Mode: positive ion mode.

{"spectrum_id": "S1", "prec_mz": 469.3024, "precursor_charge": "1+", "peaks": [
  {"mz": 103.0757, "i": 100.0, "annotation": "C5H11O2+"},
  {"mz": 217.1070, "i": 45.1, "annotation": "C10H17O5+"},
  {"mz": 89.0602, "i": 38.4, "annotation": "C4H9O2+"},
  {"mz": 87.0446, "i": 36.6, "annotation": "C4H7O2+"},
  {"mz": 155.0701, "i": 34.8},
  {"mz": 173.0807, "i": 29.4},
  {"mz": 147.1014, "i": 20.0, "annotation": "C7H15O3+"},
  {"mz": 85.0653, "i": 16.9, "annotation": "C5H9O+"},
  {"mz": 149.0710, "i": 15.8},
  {"mz": 158.1176, "i": 14.9},
  {"mz": 111.0455, "i": 14.6, "annotation": "C6H7O2+"},
  {"mz": 114.0916, "i": 14.5},
  {"mz": 439.2381, "i": 14.3},
  {"mz": 129.0927, "i": 13.9, "annotation": "C7H13O2+"},
  {"mz": 193.0999, "i": 13.7},
  {"mz": 133.0875, "i": 11.3, "annotation": "C6H13O3+"},
  {"mz": 218.1139, "i": 8.8},
  {"mz": 261.1340, "i": 8.3},
  {"mz": 117.0926, "i": 8.2, "annotation": "C6H13O2+"},
  {"mz": 129.0547, "i": 7.4, "annotation": "C6H9O3+"},
  {"mz": 123.0918, "i": 6.6},
  {"mz": 261.0764, "i": 6.4},
  {"mz": 434.2177, "i": 6.0},
  {"mz": 174.0868, "i": 5.6},
  {"mz": 259.1120, "i": 5.5},
  {"mz": 131.1084, "i": 5.5, "annotation": "C7H15O2+"},
  {"mz": 365.1787, "i": 5.4},
  {"mz": 87.0818, "i": 4.9, "annotation": "C5H11O+"},
  {"mz": 270.0851, "i": 4.7},
  {"mz": 156.0759, "i": 4.5},
  {"mz": 104.0802, "i": 4.1},
  {"mz": 433.2121, "i": 4.1},
  {"mz": 255.1378, "i": 3.7},
  {"mz": 173.1194, "i": 3.6},
  {"mz": 107.0716, "i": 3.4},
  {"mz": 127.0762, "i": 3.3}
]}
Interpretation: Composition C22H45O10+; not identified further. Another ion of the same compound would help confirm this. (p = 0.97). Observed at 211 s.

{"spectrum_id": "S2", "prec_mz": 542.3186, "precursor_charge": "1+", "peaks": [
  {"mz": 155.0701, "i": 100.0},
  {"mz": 173.0807, "i": 63.6},
  {"mz": 217.1069, "i": 35.9, "annotation": "C10H17O5+"},
  {"mz": 261.1329, "i": 32.6, "annotation": "C12H21O6+"},
  {"mz": 89.0602, "i": 27.5, "annotation": "C4H9O2+"},
  {"mz": 111.0443, "i": 21.7, "annotation": "C6H7O2+"},
  {"mz": 133.0859, "i": 16.4, "annotation": "C6H13O3+"},
  {"mz": 305.1591, "i": 14.9, "annotation": "C14H25O7+"},
  {"mz": 156.0735, "i": 14.4},
  {"mz": 525.2901, "i": 13.5, "annotation": "C24H45O12+"},
  {"mz": 542.3166, "i": 12.0, "annotation": "precursor"},
  {"mz": 174.0840, "i": 9.9},
  {"mz": 218.1103, "i": 8.9},
  {"mz": 129.0547, "i": 7.9, "annotation": "C6H9O3+"},
  {"mz": 137.0596, "i": 7.1, "annotation": "C8H9O2+"},
  {"mz": 262.1363, "i": 7.0},
  {"mz": 83.0497, "i": 6.8, "annotation": "C5H7O+"},
  {"mz": 349.1854, "i": 6.5, "annotation": "C16H29O8+"},
  {"mz": 199.0966, "i": 6.5, "annotation": "C10H15O4+"},
  {"mz": 101.0601, "i": 4.9, "annotation": "C5H9O2+"},
  {"mz": 219.1118, "i": 4.6},
  {"mz": 393.2117, "i": 4.4, "annotation": "C18H33O9+"},
  {"mz": 526.2933, "i": 4.3},
  {"mz": 157.0752, "i": 4.2},
  {"mz": 435.2115, "i": 3.9},
  {"mz": 158.1175, "i": 3.9},
  {"mz": 127.0755, "i": 3.5},
  {"mz": 87.0446, "i": 3.5},
  {"mz": 109.0651, "i": 3.4},
  {"mz": 437.2380, "i": 3.4},
  {"mz": 114.0915, "i": 3.4},
  {"mz": 177.1117, "i": 3.0},
  {"mz": 175.0851, "i": 2.9},
  {"mz": 306.1627, "i": 2.5},
  {"mz": 181.0856, "i": 2.5},
  {"mz": 149.0712, "i": 2.3}
]}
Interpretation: C24H48NO12+; most likely C24H44O12 as [M+NH4]+. No structure assigned. Class: Carboxylic acids and derivatives. (p = 0.93). Observed at 210 s.

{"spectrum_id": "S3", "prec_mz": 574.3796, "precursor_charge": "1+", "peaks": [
  {"mz": 103.0757, "i": 100.0, "annotation": "C5H11O2+"},
  {"mz": 87.0445, "i": 48.4, "annotation": "C4H7O2+"},
  {"mz": 147.1014, "i": 35.1, "annotation": "C7H15O3+"},
  {"mz": 129.0910, "i": 31.4, "annotation": "C7H13O2+"},
  {"mz": 89.0602, "i": 26.6, "annotation": "C4H9O2+"},
  {"mz": 85.0653, "i": 22.4, "annotation": "C5H9O+"},
  {"mz": 574.3791, "i": 17.5, "annotation": "precursor"},
  {"mz": 133.0859, "i": 17.3, "annotation": "C6H13O3+"},
  {"mz": 173.1171, "i": 15.5, "annotation": "C9H17O3+"},
  {"mz": 117.0911, "i": 10.6, "annotation": "C6H13O2+"},
  {"mz": 104.0790, "i": 5.9},
  {"mz": 177.1120, "i": 4.7, "annotation": "C8H17O4+"},
  {"mz": 148.1047, "i": 3.0},
  {"mz": 130.0944, "i": 2.7},
  {"mz": 131.0704, "i": 2.2},
  {"mz": 161.1171, "i": 2.1}
]}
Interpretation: C26H56NO12+; most likely C26H52O12 as [M+NH4]+. No structure assigned. Class: Organooxygen compounds. (p = 0.95). Observed at 213 s.
Candidates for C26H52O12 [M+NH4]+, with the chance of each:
- C=CCOCCOCCOCCOCCOCCOCCOCCOCCOCCOCCOCCOC (50%)
- COCCOCCOCCOCCOCCOCCOCCOCCOCCOCCOC1CCCCO1 (6%)
- COCCOCCOCCOCCOCCOCCOCCOCCOCCOCCC(=O)OC(C)(C)C (5%)
- not listed (39%)

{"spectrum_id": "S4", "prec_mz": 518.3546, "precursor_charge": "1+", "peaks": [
  {"mz": 103.0757, "i": 100.0, "annotation": "C5H11O2+"},
  {"mz": 123.0917, "i": 55.1},
  {"mz": 219.0762, "i": 44.8},
  {"mz": 147.1015, "i": 41.8, "annotation": "C7H15O3+"},
  {"mz": 89.0602, "i": 36.3, "annotation": "C4H9O2+"},
  {"mz": 133.0860, "i": 25.1, "annotation": "C6H13O3+"},
  {"mz": 149.0709, "i": 22.7},
  {"mz": 100.0761, "i": 19.5},
  {"mz": 297.1342, "i": 16.6},
  {"mz": 327.2013, "i": 12.4, "annotation": "C14H31O8+"},
  {"mz": 445.1969, "i": 10.3},
  {"mz": 396.2023, "i": 9.2},
  {"mz": 501.2444, "i": 8.1},
  {"mz": 370.2219, "i": 6.9},
  {"mz": 155.0723, "i": 6.6},
  {"mz": 220.0792, "i": 6.6},
  {"mz": 222.1636, "i": 6.5},
  {"mz": 177.1144, "i": 6.5},
  {"mz": 193.0973, "i": 6.4},
  {"mz": 104.0802, "i": 6.4},
  {"mz": 117.0910, "i": 6.0, "annotation": "C6H13O2+"},
  {"mz": 323.1128, "i": 5.5},
  {"mz": 248.1431, "i": 5.4, "annotation": "C18H18N+"},
  {"mz": 158.1174, "i": 5.1, "annotation": "C8H16NO2+"},
  {"mz": 271.1554, "i": 5.0, "annotation": "C14H23O5+"},
  {"mz": 288.0338, "i": 4.7},
  {"mz": 175.0526, "i": 4.3},
  {"mz": 87.0446, "i": 4.1, "annotation": "C4H7O2+"},
  {"mz": 131.1069, "i": 4.1, "annotation": "C7H15O2+"},
  {"mz": 185.0834, "i": 4.0},
  {"mz": 446.2093, "i": 4.0},
  {"mz": 114.0915, "i": 3.8},
  {"mz": 148.1068, "i": 3.8},
  {"mz": 289.0397, "i": 3.6},
  {"mz": 124.0969, "i": 3.4},
  {"mz": 263.1079, "i": 3.2}
]}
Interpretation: Composition C23H52NO11+; not identified further. (p = 0.99). Observed at 213 s.

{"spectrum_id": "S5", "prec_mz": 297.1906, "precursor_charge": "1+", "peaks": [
  {"mz": 103.0757, "i": 100.0, "annotation": "C5H11O2+"},
  {"mz": 89.0602, "i": 78.2, "annotation": "C4H9O2+"},
  {"mz": 133.0859, "i": 35.5, "annotation": "C6H13O3+"},
  {"mz": 147.1014, "i": 15.5, "annotation": "C7H15O3+"},
  {"mz": 104.0790, "i": 6.5},
  {"mz": 277.1300, "i": 6.1},
  {"mz": 149.0708, "i": 5.6},
  {"mz": 177.1120, "i": 5.5, "annotation": "C8H17O4+"},
  {"mz": 155.0701, "i": 4.9},
  {"mz": 90.0634, "i": 4.0},
  {"mz": 87.0445, "i": 3.6},
  {"mz": 297.1909, "i": 3.4, "annotation": "precursor"},
  {"mz": 108.0810, "i": 3.3},
  {"mz": 134.0893, "i": 3.3},
  {"mz": 107.0705, "i": 3.2},
  {"mz": 233.0695, "i": 2.9},
  {"mz": 251.0801, "i": 2.6},
  {"mz": 207.0539, "i": 2.4},
  {"mz": 123.0916, "i": 2.2}
]}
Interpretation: C13H29O7+; most likely C13H28O7 as [M+H]+. No structure assigned. (p = 0.99). Observed at 212 s.
Candidates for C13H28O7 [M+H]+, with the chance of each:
- hexaethylene glycol monomethyl ether, COCCOCCOCCOCCOCCOCCO (56%)
- not listed (44%)

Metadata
Sample origin: Homo sapiens
MS platform: Q Exactive
Preparation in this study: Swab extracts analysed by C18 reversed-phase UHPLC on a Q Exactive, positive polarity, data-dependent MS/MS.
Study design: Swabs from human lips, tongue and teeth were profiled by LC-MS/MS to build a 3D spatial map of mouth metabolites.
Material: mouth swab
Method: C18 RP-UHPLC, Q Exactive, positive mode
Data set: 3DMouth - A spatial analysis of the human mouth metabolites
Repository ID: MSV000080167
